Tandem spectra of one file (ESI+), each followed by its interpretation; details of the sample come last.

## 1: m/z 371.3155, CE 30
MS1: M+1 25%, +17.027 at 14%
m/z 92.0779: 36; 95.0854: 28 (C7H11+); 95.1258: 27; 101.0600: 58 (C5H9O2+); 111.0445: 45 (C6H7O2+); 115.0799: 31; 129.0547: 100 (C6H9O3+); 294.8050: 33; 351.6624: 30; 368.4226: 45.
What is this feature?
The ion is C22H43O4+. Estimated probability 0.96. Retention time: 11.9 min.

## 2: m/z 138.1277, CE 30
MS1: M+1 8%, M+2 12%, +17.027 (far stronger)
m/z 56.0504: 18 (C3H6N+); 57.0708: 6 (C4H9+); 58.0660: 100 (C3H8N+); 70.0659: 10 (C4H8N+); 72.0815: 39 (C4H10N+); 84.0814: 23 (C5H10N+); 86.0971: 5 (C5H12N+); 93.0374: 9; 136.1120: 5; 138.1277: 20 (C9H16N+ precursor).
Annotation?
The ion is C9H16N+. Estimated probability 0.99. Retention time: 12.0 min.

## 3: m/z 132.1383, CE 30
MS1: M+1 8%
m/z 58.0660: 5 (C3H8N+); 72.0815: 32 (C4H10N+); 73.0656: 4 (C4H9O+); 86.0970: 55 (C5H12N+); 88.1127: 14 (C5H14N+); 90.0919: 50 (C4H12NO+); 100.1125: 5 (C6H14N+); 115.1360: 5; 130.1591: 23; 132.1383: 100 (C7H18NO+ precursor).
Annotation?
The ion is C7H18NO+. Class: Organonitrogen compounds. Estimated probability 1.00. Retention time: 11.8 min.

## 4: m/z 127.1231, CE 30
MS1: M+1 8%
m/z 56.0504: 19 (C3H6N+); 58.0660: 86 (C3H8N+); 59.0694: 3; 70.0659: 23 (C4H8N+); 72.0815: 4 (C4H10N+); 88.1126: 5 (C5H14N+); 99.0809: 5; 110.0968: 4 (C7H12N+); 125.1076: 2; 127.1230: 100 (C7H15N2+ precursor).
Annotation?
The ion is C7H15N2+. Estimated probability 0.97. Retention time: 11.7 min.

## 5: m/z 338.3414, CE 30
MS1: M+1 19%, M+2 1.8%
m/z 57.0706: 36 (C4H9+); 69.0707: 57 (C5H9+); 71.0864: 44 (C5H11+); 81.0707: 49 (C6H9+); 83.0862: 100 (C6H11+); 85.1017: 35 (C6H13+); 92.0755: 45; 92.0805: 37; 95.0860: 45 (C7H11+); 97.1017: 54 (C7H13+).
Which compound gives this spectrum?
The ion is C22H44NO+. Estimated probability 0.99. Retention time: 12.0 min.

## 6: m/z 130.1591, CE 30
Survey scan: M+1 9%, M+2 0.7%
m/z 56.0504: 14; 58.0660: 68 (C3H8N+); 70.0659: 16; 72.0815: 61 (C4H10N+); 86.0970: 100 (C5H12N+); 88.1126: 33 (C5H14N+); 90.0918: 90; 127.1230: 57; 128.1266: 13; 130.1590: 51 (C8H20N+ precursor).
Best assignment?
The ion is C8H20N+. Class: Organonitrogen compounds. Estimated probability 0.95. Retention time: 11.9 min.
Structure candidates for C8H20N [M]+, most likely first: diethyl-methyl-propylazanium, CCC[N+](C)(CC)CC: 6%; Tetraethylammonium, CC[N+](CC)(CC)CC: 4%; none of these: 90%

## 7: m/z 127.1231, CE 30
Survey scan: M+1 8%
m/z 56.0504: 19 (C3H6N+); 58.0660: 84 (C3H8N+); 59.0694: 3; 70.0659: 23 (C4H8N+); 72.0815: 4 (C4H10N+); 88.1126: 5 (C5H14N+); 99.0809: 5; 110.0968: 4 (C7H12N+); 125.1074: 2; 127.1230: 100 (C7H15N2+ precursor).
Annotation?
The ion is C7H15N2+. Estimated probability 0.97. Retention time: 11.9 min.

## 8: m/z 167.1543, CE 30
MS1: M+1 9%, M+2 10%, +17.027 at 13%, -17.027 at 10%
m/z 70.0659: 13 (C4H8N+); 71.0863: 78 (C5H11+); 72.0815: 73 (C4H10N+); 83.0862: 15 (C6H11+); 84.0814: 27 (C5H10N+); 86.0970: 100 (C5H12N+); 100.1125: 73 (C6H14N+); 110.0967: 22 (C7H12N+); 123.1170: 46 (C9H15+); 141.1274: 56.
Which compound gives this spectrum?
The ion is C10H19N2+. Estimated probability 0.93. Retention time: 12.0 min.

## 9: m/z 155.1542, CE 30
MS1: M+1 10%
m/z 58.0660: 24 (C3H8N+); 70.0659: 6 (C4H8N+); 71.0863: 29 (C5H11+); 72.0815: 11 (C4H10N+); 86.0970: 11 (C5H12N+); 96.0813: 12 (C6H10N+); 98.0969: 3 (C6H12N+); 138.1277: 4 (C9H16N+); 153.1386: 6; 155.1541: 100 (C9H19N2+ precursor).
Identity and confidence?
The ion is C9H19N2+. Estimated probability 0.98. Retention time: 12.0 min.

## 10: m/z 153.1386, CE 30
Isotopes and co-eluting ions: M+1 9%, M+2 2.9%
m/z 58.0660: 79 (C3H8N+); 70.0659: 11 (C4H8N+); 71.0863: 100 (C5H11+); 72.0815: 40 (C4H10N+); 84.0814: 10 (C5H10N+); 86.0970: 38 (C5H12N+); 96.0812: 13 (C6H10N+); 98.0969: 11 (C6H12N+); 138.1277: 16; 153.1385: 30 (C9H17N2+ precursor).
Annotation?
The ion is C9H17N2+. Estimated probability 0.99. Retention time: 11.9 min.

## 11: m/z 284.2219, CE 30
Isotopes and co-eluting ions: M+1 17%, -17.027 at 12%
m/z 57.0709: 53 (C4H9+); 59.0613: 48; 69.0707: 52 (C5H9+); 83.0861: 51 (C6H11+); 97.1016: 61 (C7H13+); 119.0495: 44 (C8H7O+); 221.1908: 53 (C15H25O+); 249.1852: 100 (C16H25O2+); 250.1875: 41; 266.2096: 48.
What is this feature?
The ion is C16H30NO3+. Estimated probability 0.99. Retention time: 11.7 min.

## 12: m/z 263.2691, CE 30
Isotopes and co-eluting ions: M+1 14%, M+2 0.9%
m/z 86.0971: 3; 90.0918: 2; 102.1283: 3; 118.1227: 2; 132.1383: 100 (C7H18NO+); 133.1417: 7; 146.1537: 14 (C8H20NO+); 147.1576: 3.
What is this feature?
The ion is C14H35N2O2+. Class: Organonitrogen compounds. This ion alone may not settle the call. Estimated probability 0.91. Retention time: 12.0 min.

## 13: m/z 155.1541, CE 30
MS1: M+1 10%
m/z 58.0660: 25 (C3H8N+); 70.0659: 5 (C4H8N+); 71.0863: 29 (C5H11+); 72.0815: 11 (C4H10N+); 86.0970: 11 (C5H12N+); 96.0813: 12 (C6H10N+); 98.0969: 3 (C6H12N+); 138.1277: 4 (C9H16N+); 153.1385: 6; 155.1542: 100 (C9H19N2+ precursor).
What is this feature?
The ion is C9H19N2+. Estimated probability 0.98. Retention time: 11.8 min.

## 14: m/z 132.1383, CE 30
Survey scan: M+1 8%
m/z 58.0660: 6 (C3H8N+); 72.0815: 33 (C4H10N+); 86.0970: 55 (C5H12N+); 88.1126: 13 (C5H14N+); 90.0919: 51 (C4H12NO+); 100.1125: 5 (C6H14N+); 114.1280: 4 (C7H16N+); 115.1360: 5; 130.1590: 21; 132.1383: 100 (C7H18NO+ precursor).
What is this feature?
The ion is C7H18NO+. Class: Organonitrogen compounds. Estimated probability 1.00. Retention time: 12.0 min.

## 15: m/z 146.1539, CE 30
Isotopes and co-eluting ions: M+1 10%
m/z 58.0660: 29 (C3H8N+); 86.0970: 61 (C5H12N+); 87.0811: 15 (C5H11O+); 88.0763: 11 (C4H10NO+); 88.1126: 20 (C5H14N+); 100.1125: 23 (C6H14N+); 102.0918: 24 (C5H12NO+); 102.1281: 34 (C6H16N+); 104.1074: 61 (C5H14NO+); 146.1538: 100 (C8H20NO+ precursor).
What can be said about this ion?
The ion is C8H20NO+. Class: Organonitrogen compounds. Estimated probability 0.93. Retention time: 11.8 min.

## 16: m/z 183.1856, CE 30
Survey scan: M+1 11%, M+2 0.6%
m/z 57.0708: 2 (C4H9+); 71.0863: 18 (C5H11+); 84.0814: 6 (C5H10N+); 86.0970: 20 (C5H12N+); 98.0969: 5 (C6H12N+); 100.1125: 22 (C6H14N+); 113.1077: 3 (C6H13N2+); 124.1123: 8 (C8H14N+); 125.1075: 4 (C7H13N2+); 183.1855: 100 (C11H23N2+ precursor).
What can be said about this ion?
The ion is C11H23N2+. Estimated probability 0.99. Retention time: 11.5 min.

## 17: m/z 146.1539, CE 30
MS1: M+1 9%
m/z 58.0660: 29 (C3H8N+); 86.0971: 61 (C5H12N+); 87.0811: 14 (C5H11O+); 88.0763: 9 (C4H10NO+); 88.1127: 20 (C5H14N+); 100.1125: 23 (C6H14N+); 102.0918: 21 (C5H12NO+); 102.1282: 30 (C6H16N+); 104.1074: 54 (C5H14NO+); 146.1539: 100 (C8H20NO+ precursor).
Annotation?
The ion is C8H20NO+. Estimated probability 0.93. Retention time: 11.4 min.

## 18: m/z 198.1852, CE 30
m/z 71.0863: 96 (C5H11+); 98.0969: 55 (C6H12N+); 100.1125: 100 (C6H14N+); 127.1231: 50; 138.1277: 17 (C9H16N+); 139.1227: 16; 155.1538: 14; 175.9855: 13; 176.9827: 15; 198.1851: 26 (C12H24NO+ precursor).
Best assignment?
Ion C12H24NO+, likely [M+H]+ of C12H23NO; structure open. Estimated probability 0.93. Retention time: 12.0 min.

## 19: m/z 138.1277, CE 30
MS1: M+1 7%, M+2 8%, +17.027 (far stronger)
m/z 56.0504: 20 (C3H6N+); 57.0708: 7 (C4H9+); 58.0660: 100 (C3H8N+); 70.0659: 10 (C4H8N+); 72.0815: 37 (C4H10N+); 84.0814: 24 (C5H10N+); 86.0970: 5 (C5H12N+); 93.0374: 7; 136.0617: 4; 138.1276: 16 (C9H16N+ precursor).
What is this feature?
The ion is C9H16N+. Estimated probability 0.99. Retention time: 11.6 min.

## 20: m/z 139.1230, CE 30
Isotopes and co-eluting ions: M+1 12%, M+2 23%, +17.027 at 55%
m/z 56.0504: 20 (C3H6N+); 57.0708: 7 (C4H9+); 58.0660: 100 (C3H8N+); 70.0659: 9 (C4H8N+); 72.0815: 37 (C4H10N+); 82.0657: 2; 84.0814: 23 (C5H10N+); 86.0970: 4; 124.1122: 4; 139.1228: 5 (C8H15N2+ precursor).
Identity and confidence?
The ion is C8H15N2+. Estimated probability 1.00. Retention time: 12.0 min.

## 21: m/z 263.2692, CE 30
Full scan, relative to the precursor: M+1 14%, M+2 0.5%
m/z 72.0815: 2; 90.0919: 3; 102.1282: 3; 118.1230: 3; 132.1383: 100 (C7H18NO+); 133.1419: 9; 146.1539: 17 (C8H20NO+).
What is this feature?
The ion is C14H35N2O2+. Class: Organonitrogen compounds. This ion alone may not settle the call. Estimated probability 0.92. Retention time: 11.5 min.

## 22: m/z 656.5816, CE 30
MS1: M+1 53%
m/z 57.0707: 57 (C4H9+); 71.0862: 69 (C5H11+); 83.0858: 66 (C6H11+); 85.1014: 63 (C6H13+); 92.0768: 99; 95.0861: 100 (C7H11+); 117.1019: 43; 179.2029: 47; 181.1361: 45; 439.3820: 60.
What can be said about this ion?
[M+NH4]+ of TG 36:0, C39H74O6 (rule-based lipid annotation). Retention time: 11.5 min.

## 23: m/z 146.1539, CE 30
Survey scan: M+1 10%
m/z 58.0660: 30 (C3H8N+); 86.0970: 63 (C5H12N+); 87.0811: 16 (C5H11O+); 88.0763: 10 (C4H10NO+); 88.1126: 21 (C5H14N+); 100.1125: 24 (C6H14N+); 102.0918: 22 (C5H12NO+); 102.1281: 35 (C6H16N+); 104.1074: 60 (C5H14NO+); 146.1539: 100 (C8H20NO+ precursor).
What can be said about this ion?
The ion is C8H20NO+. Class: Organonitrogen compounds. Estimated probability 0.93. Retention time: 11.6 min.

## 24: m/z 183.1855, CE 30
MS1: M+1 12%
m/z 57.0708: 2 (C4H9+); 71.0863: 18 (C5H11+); 84.0814: 5 (C5H10N+); 86.0970: 18 (C5H12N+); 98.0968: 5 (C6H12N+); 100.1125: 20 (C6H14N+); 113.1074: 3 (C6H13N2+); 124.1122: 8 (C8H14N+); 125.1075: 5 (C7H13N2+); 183.1855: 100 (C11H23N2+ precursor).
What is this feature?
The ion is C11H23N2+. Estimated probability 0.99. Retention time: 11.9 min.

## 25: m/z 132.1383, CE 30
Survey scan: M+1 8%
m/z 58.0660: 6 (C3H8N+); 72.0815: 33 (C4H10N+); 86.0970: 53 (C5H12N+); 88.1126: 13 (C5H14N+); 90.0918: 49 (C4H12NO+); 93.0373: 4; 100.1125: 6 (C6H14N+); 115.1358: 5; 130.1590: 21; 132.1382: 100 (C7H18NO+ precursor).
Best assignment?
The ion is C7H18NO+. Class: Organonitrogen compounds. Estimated probability 0.99. Retention time: 11.6 min.
Structure candidates for C7H18NO [M]+, most likely first: hydroxy-methyl-dipropylazanium, CCC[N+](C)(O)CCC: 16%; 2-hydroxyethyl-dimethyl-propylazanium, CCC[N+](C)(C)CCO: 9%; none of these: 75%

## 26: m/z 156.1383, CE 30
m/z 58.0660: 83 (C3H8N+); 70.0659: 18 (C4H8N+); 71.0863: 100 (C5H11+); 72.0815: 39 (C4H10N+); 86.0970: 37 (C5H12N+); 96.0812: 40 (C6H10N+); 98.0969: 13 (C6H12N+); 138.1277: 15 (C9H16N+); 153.1384: 12; 156.1381: 16 (C9H18NO+ precursor).
Which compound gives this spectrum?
Ion C9H18NO+, likely [M+H]+ of C9H17NO; structure open. Estimated probability 0.91. Retention time: 11.9 min.

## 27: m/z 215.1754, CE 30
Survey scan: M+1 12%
m/z 72.0816: 17 (C4H10N+); 85.0399: 18 (C3H5N2O+); 86.0973: 17 (C5H12N+); 114.0915: 85 (C6H12NO+); 153.1385: 23 (C9H17N2+); 155.1178: 64 (C8H15N2O+); 155.1542: 37 (C9H19N2+); 175.9853: 18; 194.9926: 35; 215.1755: 100 (C11H23N2O2+ precursor).
Annotation?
Ion C11H23N2O2+, likely [M+H]+ of C11H22N2O2; structure open. Estimated probability 0.94. Retention time: 11.9 min.
Structure candidates for C11H22N2O2 [M+H]+, most likely first: CC(=O)CC(C)NCCCCNC(C)=O: 11%; N-(4-acetamidobutyl)pentanamide, CCCCC(=O)NCCCCNC(C)=O (in silico): 6%; none of these: 83%

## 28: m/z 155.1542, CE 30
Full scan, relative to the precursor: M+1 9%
m/z 58.0660: 23 (C3H8N+); 70.0659: 5 (C4H8N+); 71.0863: 28 (C5H11+); 72.0815: 11 (C4H10N+); 86.0970: 11 (C5H12N+); 96.0813: 10 (C6H10N+); 98.0968: 3 (C6H12N+); 138.1276: 4 (C9H16N+); 153.1386: 6; 155.1541: 100 (C9H19N2+ precursor).
What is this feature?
The ion is C9H19N2+. Estimated probability 0.98. Retention time: 11.6 min.

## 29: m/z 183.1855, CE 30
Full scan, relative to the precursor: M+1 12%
m/z 57.0708: 2 (C4H9+); 71.0863: 17 (C5H11+); 84.0813: 5 (C5H10N+); 86.0970: 19 (C5H12N+); 98.0969: 4 (C6H12N+); 100.1125: 20 (C6H14N+); 113.1078: 2 (C6H13N2+); 124.1122: 7 (C8H14N+); 125.1075: 4 (C7H13N2+); 183.1855: 100 (C11H23N2+ precursor).
Which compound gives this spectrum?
The ion is C11H23N2+. Estimated probability 0.99. Retention time: 11.7 min.

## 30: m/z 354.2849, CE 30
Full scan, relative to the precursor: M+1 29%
m/z 57.0707: 11 (C4H9+); 59.0499: 21 (C3H7O+); 87.0445: 11 (C4H7O2+); 89.0608: 9 (C4H9O2+); 101.0963: 10 (C6H13O+); 103.0757: 100 (C5H11O2+).
Identity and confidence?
Ion C17H40NO6+, likely [M+NH4]+ of C17H36O6; structure open. Class: Organooxygen compounds. Estimated probability 0.94. Retention time: 11.9 min.
Structure candidates for C17H36O6 [M+NH4]+, most likely first: CCCCOCCOCCOCOCCOCCOCCCC: 41%; none of these: 59%

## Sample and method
Organism or sample type: Homo sapiens
Mass spectrometer: Thermo Q Exactive Orbitrap
Study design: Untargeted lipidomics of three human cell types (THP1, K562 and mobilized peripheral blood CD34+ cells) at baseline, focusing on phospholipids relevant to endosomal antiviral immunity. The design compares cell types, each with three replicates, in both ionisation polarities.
Run details: material: cultured cells; strain: mobilized peripheral blood CD34+ cells; chromatography: Reversed phase; ACQUITY UPLC HSS T3 (150 x 2.1mm,1.8um); group: mPB-CD34+
Study: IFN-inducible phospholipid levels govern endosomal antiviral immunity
